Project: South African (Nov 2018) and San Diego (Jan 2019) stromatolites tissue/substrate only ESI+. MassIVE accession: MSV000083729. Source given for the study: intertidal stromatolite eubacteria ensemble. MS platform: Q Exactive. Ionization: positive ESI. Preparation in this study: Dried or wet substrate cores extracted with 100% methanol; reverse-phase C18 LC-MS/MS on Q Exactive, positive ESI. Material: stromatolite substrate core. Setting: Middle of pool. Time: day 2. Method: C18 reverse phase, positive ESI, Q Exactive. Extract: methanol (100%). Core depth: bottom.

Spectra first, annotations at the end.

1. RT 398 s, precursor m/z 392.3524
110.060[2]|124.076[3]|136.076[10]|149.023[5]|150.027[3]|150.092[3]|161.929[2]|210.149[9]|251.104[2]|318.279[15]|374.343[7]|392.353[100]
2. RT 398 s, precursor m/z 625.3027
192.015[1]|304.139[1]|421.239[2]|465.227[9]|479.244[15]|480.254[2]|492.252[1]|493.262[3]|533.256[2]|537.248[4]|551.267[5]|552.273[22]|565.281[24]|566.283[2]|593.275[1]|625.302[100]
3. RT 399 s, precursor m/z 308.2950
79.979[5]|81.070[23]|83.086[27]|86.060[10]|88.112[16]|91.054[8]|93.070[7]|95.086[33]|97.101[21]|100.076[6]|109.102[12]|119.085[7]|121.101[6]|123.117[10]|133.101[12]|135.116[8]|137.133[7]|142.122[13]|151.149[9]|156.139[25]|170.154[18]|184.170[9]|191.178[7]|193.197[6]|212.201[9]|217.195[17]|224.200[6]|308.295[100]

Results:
1 (392.3524): Tentative composition C25H46NO2+.
Annotated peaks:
  m/z 110.060 C6H8NO+
  m/z 124.076 C7H10NO+
  m/z 136.076 C8H10NO+
  m/z 150.092 C9H12NO+
  m/z 210.149 C12H20NO2+ loss of C13H26
  m/z 318.279 C21H36NO+ loss of C4H10O
  m/z 374.343 C25H44NO+ loss of H2O
  m/z 392.353 C25H46NO2+ (precursor)
2 (625.3027): C36H41N4O6+; most likely C36H40N4O6 as [M+H]+. No structure assigned. Class: Tetrapyrroles and derivatives.
Candidates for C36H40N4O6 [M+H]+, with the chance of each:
  COC(=O)CCC1=C(C)c2cc3[nH]c(cc3C)cc3[nH]c(cc4nc(cc1n2)C(CCC(=O)OC)=C4C)c(CCC(=O)OC)c3C, p=10%
  COC(=O)CCC1=C(C)c2cc3[nH]c(cc4[nH]c(cc5nc(cc1n2)C(CCC(=O)OC)=C5C)c(=C(C)O)c4C)c(=C(C)O)c3C, p=3%
  none of these, p=87%
Annotated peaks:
  m/z 465.227 C28H33O6+ loss of C8H8N4
  m/z 479.244 C30H31N4O2+ loss of C6H10O4
  m/z 480.254 C32H34NO3+ loss of C4H7N3O3
  m/z 533.256 C33H33N4O3+ loss of C3H8O3
  m/z 537.248 C32H33N4O4+ loss of C4H8O2
  m/z 551.267 C33H35N4O4+ loss of C3H6O2
  m/z 552.273 C35H38NO5+ loss of CH3N3O
  m/z 565.281 C34H37N4O4+ loss of C2H4O2
  m/z 593.275 C35H37N4O5+ loss of CH4O
  m/z 625.302 C36H41N4O6+ (precursor)
3 (308.2950): C20H38NO+; most likely C20H37NO as [M+H]+. No structure assigned.
Annotated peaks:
  m/z 81.070 C6H9+
  m/z 83.086 C6H11+
  m/z 86.060 C4H8NO+
  m/z 88.112 C5H14N+
  m/z 91.054 C7H7+
  m/z 93.070 C7H9+
  m/z 95.086 C7H11+
  m/z 97.101 C7H13+
  m/z 100.076 C5H10NO+
  m/z 109.102 C8H13+ loss of C12H25NO
  m/z 119.085 C9H11+ loss of C11H27NO
  m/z 121.101 C9H13+ loss of C11H25NO
  m/z 123.117 C9H15+ loss of C11H23NO
  m/z 133.101 C10H13+ loss of C10H25NO
  m/z 135.116 C10H15+ loss of C10H23NO
  m/z 137.133 C10H17+ loss of C10H21NO
  m/z 142.122 C8H16NO+ loss of C12H22
  m/z 151.149 C11H19+ loss of C9H19NO
  m/z 156.139 C9H18NO+ loss of C11H20
  m/z 170.154 C10H20NO+ loss of C10H18
  m/z 184.170 C11H22NO+ loss of C9H16
  m/z 212.201 C13H26NO+ loss of C7H12
  m/z 224.200 C14H26NO+ loss of C6H12
  m/z 308.295 C20H38NO+ (precursor)
